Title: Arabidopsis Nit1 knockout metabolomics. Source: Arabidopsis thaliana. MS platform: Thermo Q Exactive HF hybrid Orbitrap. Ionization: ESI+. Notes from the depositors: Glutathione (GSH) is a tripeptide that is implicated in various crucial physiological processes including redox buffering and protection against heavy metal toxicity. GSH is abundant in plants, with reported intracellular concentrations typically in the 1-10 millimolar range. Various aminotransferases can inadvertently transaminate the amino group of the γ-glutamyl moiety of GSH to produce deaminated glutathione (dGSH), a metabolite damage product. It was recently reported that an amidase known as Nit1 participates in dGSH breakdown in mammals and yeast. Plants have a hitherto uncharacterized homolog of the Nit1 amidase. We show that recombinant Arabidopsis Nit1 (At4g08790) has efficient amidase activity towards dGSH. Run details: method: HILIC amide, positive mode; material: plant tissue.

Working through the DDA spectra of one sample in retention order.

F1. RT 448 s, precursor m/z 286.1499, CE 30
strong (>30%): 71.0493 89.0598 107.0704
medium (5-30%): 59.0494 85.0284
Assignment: Ion formula C10H24NO8+; adduct and structure open.
Annotated peaks: 107.0704: C4H11O3+ loss of C6H13NO5; 89.0598: C4H9O2+ loss of C6H15NO6; 85.0284: C4H5O2+; 71.0493: C4H7O+; 59.0494: C3H7O+

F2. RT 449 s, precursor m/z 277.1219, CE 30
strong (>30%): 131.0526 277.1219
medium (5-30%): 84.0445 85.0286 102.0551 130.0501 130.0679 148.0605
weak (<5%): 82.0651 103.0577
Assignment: Ion C11H21N2O4S+, likely [M+H]+ of C11H20N2O4S; structure open. Likely class: Carboxylic acids and derivatives.
Annotated peaks: 277.1219: C11H21N2O4S+ precursor; 148.0605: C5H10NO4+ loss of C6H11NS; 131.0526: C6H11OS+ loss of C5H10N2O3; 130.0679: C6H12NS+ loss of C5H9NO4; 130.0501: C5H8NO3+ loss of C6H13NOS; 102.0551: C4H8NO2+ loss of C7H13NO2S; 85.0286: C4H5O2+ loss of C7H16N2O2S; 84.0445: C4H6NO+ loss of C7H15NO3S; 82.0651: C5H8N+ loss of C6H13NO4S

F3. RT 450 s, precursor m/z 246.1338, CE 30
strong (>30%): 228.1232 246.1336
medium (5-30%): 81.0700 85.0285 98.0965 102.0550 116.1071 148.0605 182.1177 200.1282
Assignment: Ion C11H20NO5+, likely [M+H]+ of C11H19NO5; structure open.
Annotated peaks: 246.1336: C11H20NO5+ precursor; 228.1232: C11H18NO4+ loss of H2O; 200.1282: C10H18NO3+ loss of CH2O2; 182.1177: C10H16NO2+ loss of CH2O2 + H2O; 148.0605: C5H10NO4+ loss of C6H10O; 116.1071: C6H14NO+ loss of C5H6O4; 102.0550: C4H8NO2+ loss of C7H12O3; 98.0965: C6H12N+ loss of C5H8O5; 85.0285: C4H5O2+ loss of C7H15NO3; 81.0700: C6H9+ loss of C5H11NO5

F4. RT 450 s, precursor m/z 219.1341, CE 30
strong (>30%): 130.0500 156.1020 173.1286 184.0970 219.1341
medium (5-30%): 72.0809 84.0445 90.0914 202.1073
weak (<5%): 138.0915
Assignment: Ion C9H19N2O4+, likely [M+H]+ of C9H18N2O4; structure open. Likely class: Carboxylic acids and derivatives.
Annotated peaks: 219.1341: C9H19N2O4+ precursor; 202.1073: C9H16NO4+ loss of NH3; 184.0970: C9H14NO3+ loss of H2O + NH3; 173.1286: C8H17N2O2+ loss of CH2O2; 156.1020: C8H14NO2+ loss of CH5NO2; 138.0915: C8H12NO+ loss of CH7NO3; 130.0500: C5H8NO3+ loss of C4H11NO; 90.0914: C4H12NO+ loss of C5H7NO3; 84.0445: C4H6NO+ loss of C5H13NO3; 72.0809: C4H10N+ loss of C5H9NO4
Chance of each structure for C9H18N2O4 [M+H]+: 0.30 5-amino-2-(2-hydroxybutylamino)-5-oxopentanoic acid, CCC(O)CNC(CCC(N)=O)C(=O)O; 0.70 none of these

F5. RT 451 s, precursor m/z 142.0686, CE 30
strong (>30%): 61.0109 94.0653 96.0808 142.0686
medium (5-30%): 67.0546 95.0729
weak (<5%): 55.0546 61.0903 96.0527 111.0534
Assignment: Ion formula C7H12NS+; adduct and structure open.
Annotated peaks: 142.0686: C7H12NS+ precursor; 96.0808: C6H10N+ loss of CH2S; 94.0653: C6H8N+ loss of CH4S; 67.0546: C5H7+ loss of C2H5NS; 61.0109: C2H5S+ loss of C5H7N; 55.0546: C4H7+ loss of C3H5NS

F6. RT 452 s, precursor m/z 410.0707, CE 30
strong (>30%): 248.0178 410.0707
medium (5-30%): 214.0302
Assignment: Ion C13H25KNO7S2+, likely [M+K]+ of C13H25NO7S2; structure open. Likely class: Organooxygen compounds. This ion alone may not settle the call.
Annotated peaks: 410.0707: C13H25KNO7S2+ precursor; 248.0178: C7H15KNO2S2+ loss of C6H10O5; 214.0302: C7H13KNO2S+ loss of C6H12O5S

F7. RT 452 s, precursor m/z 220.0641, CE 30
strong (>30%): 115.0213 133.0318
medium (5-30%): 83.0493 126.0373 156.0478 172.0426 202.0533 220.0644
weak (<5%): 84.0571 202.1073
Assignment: Ion formula C8H14NO4S+; adduct and structure open. Likely class: Carboxylic acids and derivatives.
Annotated peaks: 220.0644: C8H14NO4S+ precursor; 202.0533: C8H12NO3S+ loss of H2O; 172.0426: C7H10NO2S+ loss of CH4O2; 156.0478: C7H10NOS+ loss of CH2O2 + H2O; 133.0318: C5H9O2S+ loss of C3H5NO2; 126.0373: C6H8NS+ loss of C2H6O4; 115.0213: C5H7OS+ loss of C3H7NO3; 83.0493: C5H7O+ loss of C3H7NO3S

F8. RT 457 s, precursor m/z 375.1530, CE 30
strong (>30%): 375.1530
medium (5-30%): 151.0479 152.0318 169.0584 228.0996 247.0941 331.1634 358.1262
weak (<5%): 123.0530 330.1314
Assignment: Ion C17H24N2NaO6+, likely [M+Na]+ of C17H24N2O6; structure open. Likely class: Carboxylic acids and derivatives.
Annotated peaks: 375.1530: C17H24N2NaO6+ precursor; 358.1262: C17H21NNaO6+ loss of NH3; 331.1634: C16H24N2NaO4+ loss of CO2; 330.1314: C16H21NNaO5+ loss of CH3NO; 247.0941: C12H16NaO4+ loss of C5H8N2O2; 228.0996: C12H15NNaO2+ loss of C5H9NO4; 169.0584: C5H10N2NaO3+; 152.0318: C5H7NNaO3+; 151.0479: C5H8N2NaO2+; 123.0530: C4H8N2NaO+

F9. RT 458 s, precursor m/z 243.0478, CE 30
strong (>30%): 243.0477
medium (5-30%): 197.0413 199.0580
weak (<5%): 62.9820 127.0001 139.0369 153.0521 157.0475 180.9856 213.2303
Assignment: Ion C8H12NaO7+, likely [M+Na]+ of C8H12O7; structure open.
Annotated peaks: 243.0477: C8H12NaO7+ precursor; 199.0580: C7H12NaO5+ loss of CO2; 197.0413: C7H10NaO5+ loss of CH2O2; 157.0475: C5H10NaO4+ loss of C3H2O3; 153.0521: C6H10NaO3+ loss of C2H2O4; 139.0369: C5H8NaO3+ loss of C3H4O4; 127.0001: C3H4NaO4+ loss of C5H8O3

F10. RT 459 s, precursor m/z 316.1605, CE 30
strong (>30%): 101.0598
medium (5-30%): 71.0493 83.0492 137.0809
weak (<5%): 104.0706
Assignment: Ion formula C11H26NO9+; adduct and structure open.
Annotated peaks: 137.0809: C5H13O4+ loss of C6H13NO5; 101.0598: C5H9O2+; 83.0492: C5H7O+; 71.0493: C4H7O+

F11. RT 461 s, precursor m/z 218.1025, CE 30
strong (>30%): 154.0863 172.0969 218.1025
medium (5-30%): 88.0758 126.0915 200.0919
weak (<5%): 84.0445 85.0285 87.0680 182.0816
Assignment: Level 3: related to the [M+H]+ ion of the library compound, CCNC(CCC(=O)O)C(=O)O, with +C2H2O (+42.0106 Da). 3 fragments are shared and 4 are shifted. That gives C9H15NO5 ([M+H]+).
Annotated peaks: 218.1025: C9H16NO5+ precursor; 200.0919: C9H14NO4+ loss of H2O; 172.0969: C8H14NO3+ loss of CH2O2; 154.0863: C8H12NO2+ loss of CH2O2 + H2O; 126.0915: C7H12NO+ loss of C2H4O4; 85.0285: C4H5O2+ loss of C5H11NO3; 84.0445: C4H6NO+ loss of C5H10O4

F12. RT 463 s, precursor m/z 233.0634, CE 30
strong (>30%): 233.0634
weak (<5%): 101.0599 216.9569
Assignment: Ion C7H14NaO7+, likely [M+Na]+ of C7H14O7; structure open. This ion alone may not settle the call.
Annotated peaks: 233.0634: C7H14NaO7+ precursor; 101.0599: C5H9O2+ loss of C2H5NaO5

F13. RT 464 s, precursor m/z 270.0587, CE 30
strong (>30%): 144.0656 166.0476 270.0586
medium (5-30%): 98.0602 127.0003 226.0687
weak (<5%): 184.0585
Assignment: Ion C9H13NNaO7+, likely [M+Na]+ of C9H13NO7; structure open. Likely class: Carboxylic acids and derivatives.
Annotated peaks: 270.0586: C9H13NNaO7+ precursor; 226.0687: C8H13NNaO5+ loss of CO2; 184.0585: C6H11NNaO4+ loss of C3H2O3; 166.0476: C6H9NNaO3+ loss of C3H4O4; 144.0656: C6H10NO3+ loss of C3H3NaO4; 127.0003: C3H4NaO4+ loss of C6H9NO3; 98.0602: C5H8NO+ loss of C4H5NaO6
Chance of each structure for C9H13NO7 [M+Na]+: 0.19 CC(=O)NC(CCOC(=O)CC(=O)O)C(=O)O (in silico); 0.81 none of these

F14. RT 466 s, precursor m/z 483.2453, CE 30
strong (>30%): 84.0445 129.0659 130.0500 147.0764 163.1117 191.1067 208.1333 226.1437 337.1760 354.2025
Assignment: C22H35N4O8+ fits the precursor and fragments; [M+H]+ of C22H34N4O8. Structure not assigned.
Annotated peaks: 354.2025: C17H28N3O5+ loss of C5H7NO3; 337.1760: C17H25N2O5+ loss of C5H10N2O3; 226.1437: C12H20NO3+; 208.1333: C12H18NO2+; 191.1067: C12H15O2+; 163.1117: C11H15O+; 147.0764: C5H11N2O3+; 130.0500: C5H8NO3+; 129.0659: C5H9N2O2+; 84.0445: C4H6NO+

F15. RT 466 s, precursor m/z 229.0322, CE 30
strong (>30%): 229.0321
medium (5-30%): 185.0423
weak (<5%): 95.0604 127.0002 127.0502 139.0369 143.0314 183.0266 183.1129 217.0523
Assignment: Ion C7H10NaO7+, likely [M+Na]+ of C7H10O7; structure open.
Annotated peaks: 229.0321: C7H10NaO7+ precursor; 185.0423: C6H10NaO5+ loss of CO2; 183.0266: C6H8NaO5+ loss of CH2O2; 143.0314: C4H8NaO4+ loss of C3H2O3; 139.0369: C5H8NaO3+ loss of C2H2O4; 127.0002: C3H4NaO4+ loss of C4H6O3

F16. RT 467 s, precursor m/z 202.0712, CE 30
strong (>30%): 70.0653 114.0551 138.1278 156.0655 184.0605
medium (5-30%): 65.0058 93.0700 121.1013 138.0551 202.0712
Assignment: Ion C8H12NO5+, likely [M+H]+ of C8H11NO5; structure open. Likely class: Carboxylic acids and derivatives.
Annotated peaks: 202.0712: C8H12NO5+ precursor; 184.0605: C8H10NO4+ loss of H2O; 156.0655: C7H10NO3+ loss of CH2O2; 138.0551: C7H8NO2+ loss of CH2O2 + H2O; 114.0551: C5H8NO2+ loss of C3H4O3; 93.0700: C7H9+ loss of CH3NO5; 70.0653: C4H8N+ loss of C4H4O5
Chance of each structure for C8H11NO5 [M+H]+: 0.22 1-(2-carboxyacetyl)pyrrolidine-2-carboxylic acid, O=C(O)CC(=O)N1CCCC1C(=O)O; 0.78 none of these

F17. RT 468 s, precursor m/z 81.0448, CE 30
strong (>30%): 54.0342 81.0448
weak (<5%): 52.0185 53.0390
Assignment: Ion formula C4H5N2+; adduct and structure open. Possibly formed in the source.
Annotated peaks: 81.0448: C4H5N2+ precursor; 54.0342: C3H4N+ loss of HCN; 52.0185: C3H2N+ loss of CH3N

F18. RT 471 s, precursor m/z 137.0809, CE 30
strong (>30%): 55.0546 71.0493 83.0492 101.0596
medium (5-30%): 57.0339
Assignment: Ion C5H13O4+, likely [M+H]+ of C5H12O4; structure open. Likely class: Organooxygen compounds.
Annotated peaks: 101.0596: C5H9O2+ loss of 2 H2O; 83.0492: C5H7O+ loss of 3 H2O; 71.0493: C4H7O+ loss of CH6O3; 57.0339: C3H5O+ loss of C2H8O3; 55.0546: C4H7+ loss of CH6O4
Chance of each structure for C5H12O4 [M+H]+: 0.44 Pentaerythritol, OCC(CO)(CO)CO; 0.08 2-Methylerythritol, CC(O)(CO)C(O)CO; 0.07 3-(hydroxymethyl)butane-1,2,4-triol, OCC(O)C(CO)CO; 0.05 5-Deoxyribitol, CC(O)C(O)C(O)CO; 0.04 2-Deoxy-erythro-pentitol, OCCC(O)C(O)CO; 0.32 none of these

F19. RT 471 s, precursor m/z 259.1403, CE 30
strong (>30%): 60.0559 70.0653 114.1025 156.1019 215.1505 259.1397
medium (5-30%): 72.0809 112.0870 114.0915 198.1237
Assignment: Ion C10H19N4O4+, likely [M+H]+ of C10H18N4O4; structure open. Likely class: Carboxylic acids and derivatives.
Annotated peaks: 259.1397: C10H19N4O4+ precursor; 215.1505: C9H19N4O2+ loss of CO2; 198.1237: C9H16N3O2+ loss of CH3NO2; 156.1019: C8H14NO2+ loss of C2H5N3O2; 114.1025: C5H12N3+ loss of C5H7NO4; 114.0915: C6H12NO+ loss of C4H7N3O3; 112.0870: C5H10N3+ loss of C5H9NO4; 72.0809: C4H10N+ loss of C6H9N3O4; 70.0653: C4H8N+ loss of C6H11N3O4

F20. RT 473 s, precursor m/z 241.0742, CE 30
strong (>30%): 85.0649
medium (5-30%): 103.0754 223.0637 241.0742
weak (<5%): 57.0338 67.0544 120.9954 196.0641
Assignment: Ion C8H17O6S+, likely [M+H]+ of C8H16O6S; structure open.
Annotated peaks: 241.0742: C8H17O6S+ precursor; 223.0637: C8H15O5S+ loss of H2O; 103.0754: C5H11O2+ loss of C3H6O4S; 85.0649: C5H9O+ loss of C3H8O5S; 57.0338: C3H5O+ loss of C5H12O5S

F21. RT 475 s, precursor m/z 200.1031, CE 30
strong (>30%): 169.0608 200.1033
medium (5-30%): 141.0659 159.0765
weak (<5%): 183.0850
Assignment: Ion formula C8H14N3O3+; adduct and structure open.
Annotated peaks: 200.1033: C8H14N3O3+ precursor; 169.0608: C7H9N2O3+ loss of CH5N; 159.0765: C6H11N2O3+ loss of C2H3N; 141.0659: C6H9N2O2+ loss of C2H5NO

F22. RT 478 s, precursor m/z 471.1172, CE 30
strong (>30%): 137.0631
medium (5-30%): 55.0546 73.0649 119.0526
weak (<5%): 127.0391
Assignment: Level 4: C17H27O13S+.
Annotated peaks: 137.0631: C5H13O2S+; 127.0391: C6H7O3+; 119.0526: C5H11OS+; 73.0649: C4H9O+; 55.0546: C4H7+

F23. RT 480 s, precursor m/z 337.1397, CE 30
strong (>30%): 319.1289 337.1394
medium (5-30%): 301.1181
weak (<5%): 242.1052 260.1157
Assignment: Ion C16H21N2O6+, likely [M+H]+ of C16H20N2O6; structure open.
Annotated peaks: 337.1394: C16H21N2O6+ precursor; 319.1289: C16H19N2O5+ loss of H2O; 301.1181: C16H17N2O4+ loss of 2 H2O

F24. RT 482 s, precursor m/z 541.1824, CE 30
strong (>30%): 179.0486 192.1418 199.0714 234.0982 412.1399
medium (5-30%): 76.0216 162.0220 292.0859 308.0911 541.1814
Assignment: Ion C20H37N4O7S3+, likely [M+H]+ of C20H36N4O7S3; structure open. Likely class: Carboxylic acids and derivatives.
Annotated peaks: 541.1814: C20H37N4O7S3+ precursor; 412.1399: C15H30N3O4S3+ loss of C5H7NO3; 308.0911: C10H18N3O6S+; 292.0859: C11H18NO6S+; 199.0714: C8H11N2O4+; 192.1418: C9H22NOS+; 162.0220: C5H8NO3S+; 76.0216: C2H6NS+

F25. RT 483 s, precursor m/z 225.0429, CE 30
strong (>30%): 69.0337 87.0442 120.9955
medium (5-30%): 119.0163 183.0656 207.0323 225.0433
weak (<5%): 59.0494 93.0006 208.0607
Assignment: Ion C7H13O6S+, likely [M+H]+ of C7H12O6S; structure open.
Annotated peaks: 225.0433: C7H13O6S+ precursor; 207.0323: C7H11O5S+ loss of H2O; 120.9955: C3H5O3S+ loss of C4H8O3; 119.0163: C4H7O2S+ loss of C3H6O4; 87.0442: C4H7O2+ loss of C3H6O4S; 69.0337: C4H5O+ loss of C3H8O5S; 59.0494: C3H7O+ loss of C4H6O5S

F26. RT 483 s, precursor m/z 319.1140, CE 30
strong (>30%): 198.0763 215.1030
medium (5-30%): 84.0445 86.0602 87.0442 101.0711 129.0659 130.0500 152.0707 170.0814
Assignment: Ion C12H19N2O8+, likely [M+H]+ of C12H18N2O8; structure open. Likely class: Carboxylic acids and derivatives.
Annotated peaks: 215.1030: C9H15N2O4+ loss of C3H4O4; 198.0763: C9H12NO4+ loss of C3H7NO4; 170.0814: C8H12NO3+ loss of C4H7NO5; 152.0707: C8H10NO2+ loss of C4H9NO6; 130.0500: C5H8NO3+ loss of C7H11NO5; 129.0659: C5H9N2O2+ loss of C7H10O6; 101.0711: C4H9N2O+; 87.0442: C4H7O2+; 86.0602: C4H8NO+; 84.0445: C4H6NO+
Chance of each structure for C12H18N2O8 [M+H]+: 0.11 NC(=O)CCC(NC(=O)CCCOC(=O)CC(=O)O)C(=O)O (in silico); 0.89 none of these

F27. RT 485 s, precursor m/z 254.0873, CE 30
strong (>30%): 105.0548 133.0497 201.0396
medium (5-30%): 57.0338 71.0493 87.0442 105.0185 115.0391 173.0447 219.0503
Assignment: Ion C8H16NO8+, likely [M+NH4]+ of C8H12O8; structure open. Likely class: Carboxylic acids and derivatives.
Annotated peaks: 219.0503: C8H11O7+ loss of H2O + NH3; 201.0396: C8H9O6+ loss of 2 H2O + NH3; 173.0447: C7H9O5+ loss of CH7NO3; 133.0497: C5H9O4+ loss of C3H7NO4; 115.0391: C5H7O3+ loss of C3H9NO5; 105.0548: C4H9O3+ loss of C4H7NO5; 105.0185: C3H5O4+ loss of C5H11NO4; 87.0442: C4H7O2+ loss of C4H9NO6; 71.0493: C4H7O+ loss of C4H9NO7; 57.0338: C3H5O+ loss of C5H11NO7

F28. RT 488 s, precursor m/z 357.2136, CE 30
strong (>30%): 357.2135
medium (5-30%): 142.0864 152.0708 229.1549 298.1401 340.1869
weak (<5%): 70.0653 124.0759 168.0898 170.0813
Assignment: Best ion formula, uncertain: C16H29N4O5+. Likely class: Carboxylic acids and derivatives.
Annotated peaks: 357.2135: C16H29N4O5+ precursor; 340.1869: C16H26N3O5+ loss of NH3; 298.1401: C13H20N3O5+ loss of C3H9N; 229.1549: C11H21N2O3+ loss of C5H8N2O2; 170.0813: C8H12NO3+ loss of C8H17N3O2; 168.0898: C8H12N2O2+•; 152.0708: C8H10NO2+; 142.0864: C7H12NO2+; 124.0759: C7H10NO+; 70.0653: C4H8N+

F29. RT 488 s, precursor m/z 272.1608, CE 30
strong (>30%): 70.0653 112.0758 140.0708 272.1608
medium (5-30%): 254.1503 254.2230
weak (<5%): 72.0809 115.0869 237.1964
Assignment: Ion C12H22N3O4+, likely [M+H]+ of C12H21N3O4; structure open. Likely class: Carboxylic acids and derivatives.
Annotated peaks: 272.1608: C12H22N3O4+ precursor; 254.1503: C12H20N3O3+ loss of H2O; 140.0708: C7H10NO2+ loss of C5H12N2O2; 115.0869: C5H11N2O+ loss of C7H11NO3; 112.0758: C6H10NO+ loss of C6H12N2O3; 72.0809: C4H10N+; 70.0653: C4H8N+

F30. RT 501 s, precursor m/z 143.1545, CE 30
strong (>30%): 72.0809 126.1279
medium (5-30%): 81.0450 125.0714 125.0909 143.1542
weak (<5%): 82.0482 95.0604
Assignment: Ion formula C8H19N2+; adduct and structure open.
Annotated peaks: 143.1542: C8H19N2+ precursor; 126.1279: C8H16N+ loss of NH3; 72.0809: C4H10N+ loss of C4H9N

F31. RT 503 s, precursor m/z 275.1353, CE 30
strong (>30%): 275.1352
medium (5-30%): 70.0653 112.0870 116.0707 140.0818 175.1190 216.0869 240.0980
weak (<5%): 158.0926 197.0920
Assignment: [M+H]+, C10H18N4O5, N=C(N)NCCCC(NC(=O)CCC(=O)O)C(=O)O, 5-carbamimidamido-2-(3-carboxypropanoylamino)pentanoic acid [level 2]. Belongs to Organic acids and derivatives > Carboxylic acids and derivatives.
Annotated peaks: 275.1352: C10H19N4O5+ precursor; 240.0980: C10H14N3O4+ loss of H2O + NH3; 216.0869: C9H14NO5+ (piece *CCCC(NC(=O)CCC(=O)O)C(=O)O); 197.0920: C9H13N2O3+ loss of CH6N2O2; 175.1190: C6H15N4O2+ (piece *NC(CCCNC(=N)N)C(=O)O); 158.0926: C6H12N3O2+ (piece *C(CCCNC(=N)N)C(=O)O); 140.0818: C6H10N3O+ loss of C4H9NO4; 116.0707: C5H10NO2+ loss of C5H9N3O3; 112.0870: C5H10N3+ loss of C5H9NO5; 70.0653: C4H8N+

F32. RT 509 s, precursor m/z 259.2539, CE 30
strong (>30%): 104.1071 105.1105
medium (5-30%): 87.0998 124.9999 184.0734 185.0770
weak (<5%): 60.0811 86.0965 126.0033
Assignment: No confident match or formula.

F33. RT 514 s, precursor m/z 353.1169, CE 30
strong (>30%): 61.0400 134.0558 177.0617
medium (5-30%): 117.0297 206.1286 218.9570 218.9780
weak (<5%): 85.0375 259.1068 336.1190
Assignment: Ion formula C8H17N8O8+; adduct and structure open. Likely class: Carboxylic acids and derivatives.
Annotated peaks: 177.0617: C4H9N4O4+ loss of C4H8N4O4; 134.0558: C3H8N3O3+; 117.0297: C3H5N2O3+

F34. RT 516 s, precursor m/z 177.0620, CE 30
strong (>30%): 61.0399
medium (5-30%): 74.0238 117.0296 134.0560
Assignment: Ion formula C4H9N4O4+; adduct and structure open. Likely class: Carboxylic acids and derivatives.
Annotated peaks: 134.0560: C3H8N3O3+ loss of HNCO; 117.0296: C3H5N2O3+ loss of CH4N2O; 74.0238: C2H4NO2+ loss of C2H5N3O2

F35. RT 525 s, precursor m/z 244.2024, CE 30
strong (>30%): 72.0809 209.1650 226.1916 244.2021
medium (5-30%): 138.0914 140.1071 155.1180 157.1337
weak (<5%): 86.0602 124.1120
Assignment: Ion C12H26N3O2+, likely [M+H]+ of C12H25N3O2; structure open.
Annotated peaks: 244.2021: C12H26N3O2+ precursor; 226.1916: C12H24N3O+ loss of H2O; 209.1650: C12H21N2O+ loss of H2O + NH3; 157.1337: C8H17N2O+ loss of C4H9NO; 155.1180: C8H15N2O+ loss of C4H11NO; 140.1071: C8H14NO+ loss of C4H12N2O; 86.0602: C4H8NO+ loss of C8H18N2O; 72.0809: C4H10N+ loss of C8H16N2O2

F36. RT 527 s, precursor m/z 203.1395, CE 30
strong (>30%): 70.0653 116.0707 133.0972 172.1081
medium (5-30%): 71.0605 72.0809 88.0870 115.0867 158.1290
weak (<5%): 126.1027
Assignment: Ion C9H19N2O3+, likely [M+H]+ of C9H18N2O3; structure open. Likely class: Carboxylic acids and derivatives.
Annotated peaks: 133.0972: C5H13N2O2+ loss of C4H6O; 116.0707: C5H10NO2+ loss of C4H9NO; 115.0867: C5H11N2O+ loss of C4H8O2; 72.0809: C4H10N+ loss of C5H9NO3; 71.0605: C3H7N2+ loss of C6H12O3; 70.0653: C4H8N+ loss of C5H11NO3

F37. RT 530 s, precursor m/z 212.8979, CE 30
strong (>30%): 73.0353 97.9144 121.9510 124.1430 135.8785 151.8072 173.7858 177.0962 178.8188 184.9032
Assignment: Unassigned.

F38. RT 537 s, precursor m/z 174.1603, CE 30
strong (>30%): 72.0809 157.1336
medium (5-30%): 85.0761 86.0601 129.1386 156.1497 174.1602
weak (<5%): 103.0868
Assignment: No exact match. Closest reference: a known compound, CCCC(=O)NCCCCNCCCN ([M+H]+ 216.2070), shifted by -42.0470 (-C3H6). 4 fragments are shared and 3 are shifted. Likely C8H19N3O, observed as [M+H]+. The link is tentative.
Annotated peaks: 174.1602: C8H20N3O+ precursor; 157.1336: C8H17N2O+ loss of NH3; 129.1386: C7H17N2+ loss of CH3NO; 103.0868: C4H11N2O+ loss of C4H9N; 86.0601: C4H8NO+ loss of C4H12N2; 72.0809: C4H10N+ loss of C4H10N2O
